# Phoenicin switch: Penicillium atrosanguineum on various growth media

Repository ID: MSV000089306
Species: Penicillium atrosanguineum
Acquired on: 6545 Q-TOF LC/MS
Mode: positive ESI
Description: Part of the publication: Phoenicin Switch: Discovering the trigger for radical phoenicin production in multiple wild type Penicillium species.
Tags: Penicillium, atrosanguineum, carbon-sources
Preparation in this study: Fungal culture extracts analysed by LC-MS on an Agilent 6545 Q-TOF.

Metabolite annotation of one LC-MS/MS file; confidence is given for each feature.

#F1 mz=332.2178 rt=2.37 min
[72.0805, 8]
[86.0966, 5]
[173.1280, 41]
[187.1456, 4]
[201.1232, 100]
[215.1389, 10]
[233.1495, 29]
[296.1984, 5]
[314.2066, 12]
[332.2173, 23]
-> C15H30N3O5+; most likely C15H29N3O5 as [M+H]+. No structure assigned. Class: Polypeptides. Estimated probability 0.96.
Peak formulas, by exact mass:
  332.2173 C15H30N3O5+ precursor
  314.2066 C15H28N3O4+ (H2O lost)
  233.1495 C10H21N2O4+ (C5H9NO lost)
  215.1389 C10H19N2O3+ (C5H11NO2 lost)
  201.1232 C9H17N2O3+ (C6H13NO2 lost)
  173.1280 C8H17N2O2+ (C7H13NO3 lost)
  86.0966 C5H12N+
  72.0805 C4H10N+
Candidates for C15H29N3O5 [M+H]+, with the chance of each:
  Val-Thr-Ile, CCC(C)C(NC(=O)C(NC(=O)C(N)C(C)C)C(C)O)C(=O)O 0.08
  Val-Thr-Leu, CC(C)CC(NC(=O)C(NC(=O)C(N)C(C)C)C(C)O)C(=O)O 0.06
  not listed 0.86

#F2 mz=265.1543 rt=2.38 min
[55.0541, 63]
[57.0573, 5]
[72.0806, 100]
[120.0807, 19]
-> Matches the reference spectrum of Valylphenylalanine. Formula C14H20N2O3, ion [M+H]+, structure CC(C)C(N)C(=O)NC(Cc1ccccc1)C(=O)O.
Peak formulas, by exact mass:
  120.0807 C8H10N+ phenylalanine immonium
  72.0806 C4H10N+ valine immonium
  55.0541 C4H7+

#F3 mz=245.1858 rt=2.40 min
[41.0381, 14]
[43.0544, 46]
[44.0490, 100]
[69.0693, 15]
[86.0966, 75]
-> [M+H]+, C12H24N2O3, CC(C)CC(N)C(O)=NC(CC(C)C)C(=O)O, Leucylleucine [level 2] No standard was run, so an isomer is possible.
Peak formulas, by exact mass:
  86.0966 C5H12N+ (C7H13NO3 lost)
  69.0693 C5H9+ (C7H16N2O3 lost)
  44.0490 C2H6N+
  43.0544 C3H7+
  41.0381 C3H5+

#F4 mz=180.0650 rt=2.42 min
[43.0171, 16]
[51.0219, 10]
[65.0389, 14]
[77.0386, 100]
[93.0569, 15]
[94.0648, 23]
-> C9H10NO3+; most likely C9H9NO3 as [M+H]+. No structure assigned. Estimated probability 0.98.
Peak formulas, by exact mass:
  94.0648 C6H8N+ (C3H2O3 lost)
  93.0569 C6H7N+•
  77.0386 C6H5+ (C3H5NO3 lost)
  65.0389 C5H5+ (C4H5NO3 lost)
  43.0171 C2H3O+ (C7H7NO2 lost)
Candidates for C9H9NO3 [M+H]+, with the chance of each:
  4-Acetamidobenzoic acid, CC(=O)Nc1ccc(C(=O)O)cc1 0.34
  not listed 0.66

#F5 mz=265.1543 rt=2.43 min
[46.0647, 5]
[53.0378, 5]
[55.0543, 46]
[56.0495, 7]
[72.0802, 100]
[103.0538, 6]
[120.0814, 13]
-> Level 3: C14H20N2O3 | [M+H]+ | Valylphenylalanine or isomer | CC(C)C(N)C(=O)NC(Cc1ccccc1)C(=O)O. Class: Organic acids and derivatives > Carboxylic acids and derivatives.
Peak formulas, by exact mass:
  120.0814 C8H10N+ (C6H11NO3 lost)
  103.0538 C8H7+ (C6H14N2O3 lost)
  72.0802 C4H10N+ (C10H11NO3 lost)
  56.0495 C3H6N+
  55.0543 C4H7+
  53.0378 C4H5+

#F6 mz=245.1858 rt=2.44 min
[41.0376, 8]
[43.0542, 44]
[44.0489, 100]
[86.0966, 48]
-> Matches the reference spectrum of Leucylleucine. Formula C12H24N2O3, ion [M+H]+, structure C(O)(=NC(CC(C)C)C(=O)O)C(N)CC(C)C. No standard was run, so an isomer is possible. Class: Organic acids and derivatives / Carboxylic acids and derivatives.
Peak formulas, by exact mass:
  86.0966 C5H12N+ (C7H13NO3 lost)
  44.0489 C2H6N+
  43.0542 C3H7+
  41.0376 C3H5+

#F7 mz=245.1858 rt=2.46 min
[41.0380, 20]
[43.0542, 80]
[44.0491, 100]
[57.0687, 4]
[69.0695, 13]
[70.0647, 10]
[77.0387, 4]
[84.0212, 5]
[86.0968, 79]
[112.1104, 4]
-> [M+H]+ of Leucylleucine (C12H24N2O3); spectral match. CC(C)CC(N)C(O)=NC(CC(C)C)C(=O)O A positional isomer or stereoisomer could give the same spectrum.
Peak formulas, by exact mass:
  86.0968 C5H12N+ (C7H13NO3 lost)
  69.0695 C5H9+ (C7H16N2O3 lost)
  44.0491 C2H6N+
  43.0542 C3H7+
  41.0380 C3H5+

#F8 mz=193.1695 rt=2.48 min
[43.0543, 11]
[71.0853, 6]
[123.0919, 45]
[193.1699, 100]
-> The ion is C12H21N2+. Estimated probability 0.99.
Peak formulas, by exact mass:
  193.1699 C12H21N2+ precursor
  123.0919 C7H11N2+ (C5H10 lost)
  71.0853 C5H11+ (C7H10N2 lost)
  43.0543 C3H7+ (C9H14N2 lost)

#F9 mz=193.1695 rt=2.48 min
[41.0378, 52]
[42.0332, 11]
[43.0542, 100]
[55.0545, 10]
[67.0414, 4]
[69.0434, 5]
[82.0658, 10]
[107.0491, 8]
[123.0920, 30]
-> Ion formula probably C12H21N2+. Estimated probability 0.88.
Peak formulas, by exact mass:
  123.0920 C7H11N2+ (C5H10 lost)
  82.0658 C5H8N+ (C7H13N lost)
  55.0545 C4H7+ (C8H14N2 lost)
  43.0542 C3H7+ (C9H14N2 lost)
  42.0332 C2H4N+ (C10H17N lost)
  41.0378 C3H5+ (C9H16N2 lost)

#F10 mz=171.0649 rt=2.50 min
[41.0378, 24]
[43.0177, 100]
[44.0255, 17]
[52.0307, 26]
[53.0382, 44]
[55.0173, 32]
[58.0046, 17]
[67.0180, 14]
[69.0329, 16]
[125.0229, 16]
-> C8H11O4+; most likely C8H10O4 as [M+H]+. No structure assigned. Estimated probability 0.99.
Peak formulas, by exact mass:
  125.0229 C6H5O3+ (C2H6O lost)
  69.0329 C4H5O+ (C4H6O3 lost)
  67.0180 C4H3O+ (C4H8O3 lost)
  55.0173 C3H3O+ (C5H8O3 lost)
  53.0382 C4H5+ (C4H6O4 lost)
  43.0177 C2H3O+ (C6H8O3 lost)
  41.0378 C3H5+ (C5H6O4 lost)
Candidates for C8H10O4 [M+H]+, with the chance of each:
  2,3-dimethoxy-6-methylpyran-4-one, COc1oc(C)cc(=O)c1OC 0.23
  COc1c(CO)oc(C)cc1=O (in silico) 0.04
  not listed 0.73

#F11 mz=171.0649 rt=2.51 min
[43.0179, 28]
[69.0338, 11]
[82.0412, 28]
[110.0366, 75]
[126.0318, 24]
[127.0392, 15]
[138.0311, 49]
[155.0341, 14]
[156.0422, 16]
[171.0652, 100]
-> C8H11O4+; most likely C8H10O4 as [M+H]+. No structure assigned. Estimated probability 0.99.
Peak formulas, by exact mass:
  171.0652 C8H11O4+ precursor
  156.0422 C7H8O4+•
  155.0341 C7H7O4+ (CH4 lost)
  138.0311 C7H6O3+•
  127.0392 C6H7O3+ (C2H4O lost)
  126.0318 C6H6O3+•
  110.0366 C6H6O2+•
  69.0338 C4H5O+ (C4H6O3 lost)
  43.0179 C2H3O+ (C6H8O3 lost)
Candidates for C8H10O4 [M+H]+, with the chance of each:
  2,3-dimethoxy-6-methylpyran-4-one, COc1oc(C)cc(=O)c1OC 0.23
  3,5-dimethoxy-2-methylpyran-4-one, COc1coc(C)c(OC)c1=O 0.12
  COc1c(C)oc(C)c(O)c1=O (in silico) 0.03
  not listed 0.62

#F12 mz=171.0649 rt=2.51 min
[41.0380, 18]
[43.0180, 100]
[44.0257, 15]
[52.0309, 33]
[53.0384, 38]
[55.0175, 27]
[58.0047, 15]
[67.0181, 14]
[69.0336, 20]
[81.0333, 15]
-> C8H11O4+; most likely C8H10O4 as [M+H]+. No structure assigned. Estimated probability 0.99.
Peak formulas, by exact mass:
  81.0333 C5H5O+ (C3H6O3 lost)
  69.0336 C4H5O+ (C4H6O3 lost)
  67.0181 C4H3O+ (C4H8O3 lost)
  55.0175 C3H3O+ (C5H8O3 lost)
  53.0384 C4H5+ (C4H6O4 lost)
  43.0180 C2H3O+ (C6H8O3 lost)
  41.0380 C3H5+ (C5H6O4 lost)
Candidates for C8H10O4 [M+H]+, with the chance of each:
  2,3-dimethoxy-6-methylpyran-4-one, COc1oc(C)cc(=O)c1OC 0.23
  COc1c(CO)oc(C)cc1=O (in silico) 0.04
  not listed 0.73

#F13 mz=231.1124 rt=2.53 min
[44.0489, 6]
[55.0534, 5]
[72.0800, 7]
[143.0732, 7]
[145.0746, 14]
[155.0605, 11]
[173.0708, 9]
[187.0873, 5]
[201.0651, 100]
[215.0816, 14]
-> C13H15N2O2+; most likely C13H14N2O2 as [M+H]+. No structure assigned. Estimated probability 0.95.
Peak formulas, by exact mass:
  215.0816 C12H11N2O2+ (CH4 lost)
  201.0651 C11H9N2O2+ (C2H6 lost)
  187.0873 C11H11N2O+ (C2H4O lost)
  173.0708 C10H9N2O+ (C3H6O lost)
  155.0605 C10H7N2+ (C3H8O2 lost)
  72.0800 C4H10N+ (C9H5NO2 lost)
  55.0534 C4H7+ (C9H8N2O2 lost)
  44.0489 C2H6N+ (C11H9NO2 lost)

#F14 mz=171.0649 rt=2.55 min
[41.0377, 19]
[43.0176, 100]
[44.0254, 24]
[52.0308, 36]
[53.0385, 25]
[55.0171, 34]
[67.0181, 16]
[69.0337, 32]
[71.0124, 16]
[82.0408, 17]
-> C8H11O4+; most likely C8H10O4 as [M+H]+. No structure assigned. Estimated probability 0.98.
Peak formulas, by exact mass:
  71.0124 C3H3O2+ (C5H8O2 lost)
  69.0337 C4H5O+ (C4H6O3 lost)
  67.0181 C4H3O+ (C4H8O3 lost)
  55.0171 C3H3O+ (C5H8O3 lost)
  53.0385 C4H5+ (C4H6O4 lost)
  43.0176 C2H3O+ (C6H8O3 lost)
  41.0377 C3H5+ (C5H6O4 lost)
Candidates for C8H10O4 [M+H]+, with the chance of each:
  2,3-dimethoxy-6-methylpyran-4-one, COc1oc(C)cc(=O)c1OC 0.23
  COc1c(CO)oc(C)cc1=O (in silico) 0.04
  not listed 0.73

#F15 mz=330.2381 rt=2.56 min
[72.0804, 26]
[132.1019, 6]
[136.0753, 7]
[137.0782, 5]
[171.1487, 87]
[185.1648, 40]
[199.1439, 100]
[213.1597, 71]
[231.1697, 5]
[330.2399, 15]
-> C16H32N3O4+; most likely C16H31N3O4 as [M+H]+. No structure assigned. Estimated probability 0.95.
Peak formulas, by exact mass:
  330.2399 C16H32N3O4+ precursor
  231.1697 C11H23N2O3+ (C5H9NO lost)
  213.1597 C11H21N2O2+ (C5H11NO2 lost)
  199.1439 C10H19N2O2+ (C6H13NO2 lost)
  185.1648 C10H21N2O+ (C6H11NO3 lost)
  171.1487 C9H19N2O+ (C7H13NO3 lost)
  136.0753 C8H10NO+ (C8H22N2O3 lost)
  132.1019 C6H14NO2+ (C10H18N2O2 lost)
  72.0804 C4H10N+
Candidates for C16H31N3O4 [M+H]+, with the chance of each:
  Val-Val-Ile, CCC(C)C(NC(=O)C(NC(=O)C(N)C(C)C)C(C)C)C(=O)O 0.25
  Val-Val-Leu, CC(C)CC(NC(=O)C(NC(=O)C(N)C(C)C)C(C)C)C(=O)O 0.16
  not listed 0.59

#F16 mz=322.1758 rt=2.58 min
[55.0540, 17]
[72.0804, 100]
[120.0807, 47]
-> C16H24N3O4+; most likely C16H23N3O4 as [M+H]+. No structure assigned. Estimated probability 1.00.
Peak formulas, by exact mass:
  120.0807 C8H10N+
  72.0804 C4H10N+
  55.0540 C4H7+
Candidates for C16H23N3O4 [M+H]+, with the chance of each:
  Val-Phe-Gly, CC(C)C(N)C(=O)NC(Cc1ccccc1)C(=O)NCC(=O)O 0.12
  not listed 0.88

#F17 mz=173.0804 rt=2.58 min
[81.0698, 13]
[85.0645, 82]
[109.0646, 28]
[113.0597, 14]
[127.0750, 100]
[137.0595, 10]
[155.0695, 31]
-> C8H13O4+; most likely C8H12O4 as [M+H]+. No structure assigned. Estimated probability 0.97.
Peak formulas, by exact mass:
  155.0695 C8H11O3+ (H2O lost)
  137.0595 C8H9O2+ (2 H2O lost)
  127.0750 C7H11O2+ (CH2O2 lost)
  113.0597 C6H9O2+ (C2H4O2 lost)
  109.0646 C7H9O+ (CH2O2 + H2O lost)
  85.0645 C5H9O+ (C3H4O3 lost)
  81.0698 C6H9+ (C2H4O4 lost)

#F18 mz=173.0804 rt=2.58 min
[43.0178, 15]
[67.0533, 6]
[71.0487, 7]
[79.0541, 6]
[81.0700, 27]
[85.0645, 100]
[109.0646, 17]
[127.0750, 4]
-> The ion is C8H13O4+. Estimated probability 1.00.
Peak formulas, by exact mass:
  127.0750 C7H11O2+ (CH2O2 lost)
  109.0646 C7H9O+ (CH2O2 + H2O lost)
  85.0645 C5H9O+ (C3H4O3 lost)
  81.0700 C6H9+ (C2H4O4 lost)
  79.0541 C6H7+ (C2H6O4 lost)
  71.0487 C4H7O+ (C4H6O3 lost)
  67.0533 C5H7+ (C3H6O4 lost)
  43.0178 C2H3O+ (C6H10O3 lost)

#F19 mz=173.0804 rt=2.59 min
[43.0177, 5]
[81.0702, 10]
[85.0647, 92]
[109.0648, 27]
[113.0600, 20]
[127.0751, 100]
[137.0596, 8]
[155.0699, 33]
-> C8H13O4+; most likely C8H12O4 as [M+H]+. No structure assigned. Estimated probability 0.97.
Peak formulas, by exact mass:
  155.0699 C8H11O3+ (H2O lost)
  137.0596 C8H9O2+ (2 H2O lost)
  127.0751 C7H11O2+ (CH2O2 lost)
  113.0600 C6H9O2+ (C2H4O2 lost)
  109.0648 C7H9O+ (CH2O2 + H2O lost)
  85.0647 C5H9O+ (C3H4O3 lost)
  81.0702 C6H9+ (C2H4O4 lost)
  43.0177 C2H3O+ (C6H10O3 lost)

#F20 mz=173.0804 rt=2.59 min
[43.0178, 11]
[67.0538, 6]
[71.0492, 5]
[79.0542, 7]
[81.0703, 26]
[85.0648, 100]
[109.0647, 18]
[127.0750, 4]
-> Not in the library, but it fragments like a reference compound (CC(O)CCC(O)CC1CCC(=O)O1) offset by -30.0470 = -C2H6. That gives C8H12O4 ([M+H]+). The link is tentative.
Peak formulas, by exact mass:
  85.0648 C5H9O+ (C3H4O3 lost)
  81.0703 C6H9+ (C2H4O4 lost)
  79.0542 C6H7+ (C2H6O4 lost)
  67.0538 C5H7+ (C3H6O4 lost)
  43.0178 C2H3O+ (C6H10O3 lost)

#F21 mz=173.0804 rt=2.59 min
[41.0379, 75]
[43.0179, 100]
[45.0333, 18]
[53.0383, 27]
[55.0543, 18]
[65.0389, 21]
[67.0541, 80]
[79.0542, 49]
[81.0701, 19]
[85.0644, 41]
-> The ion is C8H13O4+. Estimated probability 1.00.
Peak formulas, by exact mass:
  85.0644 C5H9O+ (C3H4O3 lost)
  81.0701 C6H9+ (C2H4O4 lost)
  79.0542 C6H7+ (C2H6O4 lost)
  67.0541 C5H7+ (C3H6O4 lost)
  65.0389 C5H5+ (C3H8O4 lost)
  55.0543 C4H7+ (C4H6O4 lost)
  53.0383 C4H5+ (C4H8O4 lost)
  45.0333 C2H5O+ (C6H8O3 lost)
  43.0179 C2H3O+ (C6H10O3 lost)
  41.0379 C3H5+ (C5H8O4 lost)

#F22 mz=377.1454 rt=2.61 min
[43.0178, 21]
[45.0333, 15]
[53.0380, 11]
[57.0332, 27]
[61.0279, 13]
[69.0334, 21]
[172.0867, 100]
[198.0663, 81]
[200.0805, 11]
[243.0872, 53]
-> Riboflavin, C17H20N4O6, [M+H]+, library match (level 2). SMILES Cc1cc2nc3c(O)nc(=O)nc-3n(CC(O)C(O)C(O)CO)c2cc1C.
Peak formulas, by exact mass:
  198.0663 C11H8N3O+ (C6H13NO5 lost)
  172.0867 C10H10N3+
  69.0334 C4H5O+
  61.0279 C2H5O2+
  57.0332 C3H5O+
  53.0380 C4H5+
  45.0333 C2H5O+
  43.0178 C2H3O+

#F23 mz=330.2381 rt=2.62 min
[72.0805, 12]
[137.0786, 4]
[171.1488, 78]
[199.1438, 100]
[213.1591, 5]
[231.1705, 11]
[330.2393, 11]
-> C16H32N3O4+; most likely C16H31N3O4 as [M+H]+. No structure assigned. Estimated probability 0.97.
Peak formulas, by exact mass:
  330.2393 C16H32N3O4+ precursor
  231.1705 C11H23N2O3+ (C5H9NO lost)
  213.1591 C11H21N2O2+ (C5H11NO2 lost)
  199.1438 C10H19N2O2+ (C6H13NO2 lost)
  171.1488 C9H19N2O+ (C7H13NO3 lost)
  72.0805 C4H10N+
Candidates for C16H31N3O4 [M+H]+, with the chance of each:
  Val-Val-Ile, CCC(C)C(NC(=O)C(NC(=O)C(N)C(C)C)C(C)C)C(=O)O 0.25
  Val-Val-Leu, CC(C)CC(NC(=O)C(NC(=O)C(N)C(C)C)C(C)C)C(=O)O 0.16
  not listed 0.59

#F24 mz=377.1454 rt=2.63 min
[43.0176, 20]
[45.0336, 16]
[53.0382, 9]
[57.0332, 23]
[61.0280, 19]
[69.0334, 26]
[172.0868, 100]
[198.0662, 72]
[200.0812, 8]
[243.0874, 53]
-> Putatively Riboflavin (C17H20N4O6, [M+H]+): n1c2n(CC(O)C(O)C(O)CO)c3cc(C)c(C)cc3nc-2c(O)nc1=O Stereochemistry is not determined. Belongs to Organoheterocyclic compounds / Pteridines and derivatives.
Peak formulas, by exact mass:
  243.0874 C12H11N4O2+ from *n1c2nc(=O)nc(O)c-2nc2cc(C)c(C)cc21
  200.0812 C11H10N3O+ (C6H11NO5 lost)
  198.0662 C11H8N3O+ (C6H13NO5 lost)
  172.0868 C10H10N3+
  69.0334 C4H5O+
  61.0280 C2H5O2+
  57.0332 C3H5O+
  53.0382 C4H5+
  45.0336 C2H5O+
  43.0176 C2H3O+

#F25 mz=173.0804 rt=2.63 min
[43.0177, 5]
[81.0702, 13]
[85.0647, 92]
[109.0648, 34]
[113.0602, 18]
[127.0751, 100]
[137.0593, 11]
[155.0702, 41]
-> The ion is C8H13O4+. Estimated probability 1.00.
Peak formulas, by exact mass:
  155.0702 C8H11O3+ (H2O lost)
  137.0593 C8H9O2+ (2 H2O lost)
  127.0751 C7H11O2+ (CH2O2 lost)
  113.0602 C6H9O2+ (C2H4O2 lost)
  109.0648 C7H9O+ (CH2O2 + H2O lost)
  85.0647 C5H9O+ (C3H4O3 lost)
  81.0702 C6H9+ (C2H4O4 lost)
  43.0177 C2H3O+ (C6H10O3 lost)

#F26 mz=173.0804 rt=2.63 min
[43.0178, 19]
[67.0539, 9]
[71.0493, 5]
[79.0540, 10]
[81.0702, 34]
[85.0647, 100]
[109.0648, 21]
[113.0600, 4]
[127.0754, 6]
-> C8H13O4+; most likely C8H12O4 as [M+H]+. No structure assigned. Estimated probability 0.98.
Peak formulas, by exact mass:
  127.0754 C7H11O2+ (CH2O2 lost)
  113.0600 C6H9O2+ (C2H4O2 lost)
  109.0648 C7H9O+ (CH2O2 + H2O lost)
  85.0647 C5H9O+ (C3H4O3 lost)
  81.0702 C6H9+ (C2H4O4 lost)
  79.0540 C6H7+ (C2H6O4 lost)
  71.0493 C4H7O+ (C4H6O3 lost)
  67.0539 C5H7+ (C3H6O4 lost)
  43.0178 C2H3O+ (C6H10O3 lost)

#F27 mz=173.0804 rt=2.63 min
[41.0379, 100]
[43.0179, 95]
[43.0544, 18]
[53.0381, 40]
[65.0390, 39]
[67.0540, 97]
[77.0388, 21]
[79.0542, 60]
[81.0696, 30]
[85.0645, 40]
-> C8H13O4+; most likely C8H12O4 as [M+H]+. No structure assigned. Estimated probability 0.99.
Peak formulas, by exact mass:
  85.0645 C5H9O+ (C3H4O3 lost)
  81.0696 C6H9+ (C2H4O4 lost)
  79.0542 C6H7+ (C2H6O4 lost)
  77.0388 C6H5+ (C2H8O4 lost)
  67.0540 C5H7+ (C3H6O4 lost)
  65.0390 C5H5+ (C3H8O4 lost)
  53.0381 C4H5+ (C4H8O4 lost)
  43.0544 C3H7+ (C5H6O4 lost)
  43.0179 C2H3O+ (C6H10O3 lost)
  41.0379 C3H5+ (C5H8O4 lost)

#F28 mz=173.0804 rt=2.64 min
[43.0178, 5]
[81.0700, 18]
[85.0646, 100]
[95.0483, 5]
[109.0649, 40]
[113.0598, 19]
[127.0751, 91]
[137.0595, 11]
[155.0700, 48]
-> The ion is C8H13O4+. Estimated probability 1.00.
Peak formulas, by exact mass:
  155.0700 C8H11O3+ (H2O lost)
  137.0595 C8H9O2+ (2 H2O lost)
  127.0751 C7H11O2+ (CH2O2 lost)
  113.0598 C6H9O2+ (C2H4O2 lost)
  109.0649 C7H9O+ (CH2O2 + H2O lost)
  95.0483 C6H7O+ (C2H6O3 lost)
  85.0646 C5H9O+ (C3H4O3 lost)
  81.0700 C6H9+ (C2H4O4 lost)
  43.0178 C2H3O+ (C6H10O3 lost)

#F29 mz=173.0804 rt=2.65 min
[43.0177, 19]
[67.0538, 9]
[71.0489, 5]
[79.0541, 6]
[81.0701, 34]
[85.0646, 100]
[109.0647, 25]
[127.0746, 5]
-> C8H13O4+; most likely C8H12O4 as [M+H]+. No structure assigned. Estimated probability 0.98.
Peak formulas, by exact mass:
  127.0746 C7H11O2+ (CH2O2 lost)
  109.0647 C7H9O+ (CH2O2 + H2O lost)
  85.0646 C5H9O+ (C3H4O3 lost)
  81.0701 C6H9+ (C2H4O4 lost)
  79.0541 C6H7+ (C2H6O4 lost)
  71.0489 C4H7O+ (C4H6O3 lost)
  67.0538 C5H7+ (C3H6O4 lost)
  43.0177 C2H3O+ (C6H10O3 lost)

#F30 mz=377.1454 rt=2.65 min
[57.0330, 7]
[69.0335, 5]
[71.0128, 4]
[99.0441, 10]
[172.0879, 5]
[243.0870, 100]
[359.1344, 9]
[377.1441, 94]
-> Putatively Riboflavin (C17H20N4O6, [M+H]+): Cc1cc2nc3c(O)nc(=O)nc-3n(CC(O)C(O)C(O)CO)c2cc1C.
Peak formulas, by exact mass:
  377.1441 C17H21N4O6+ precursor
  359.1344 C17H19N4O5+ (H2O lost)
  99.0441 C5H7O2+
  71.0128 C3H3O2+
  69.0335 C4H5O+
  57.0330 C3H5O+
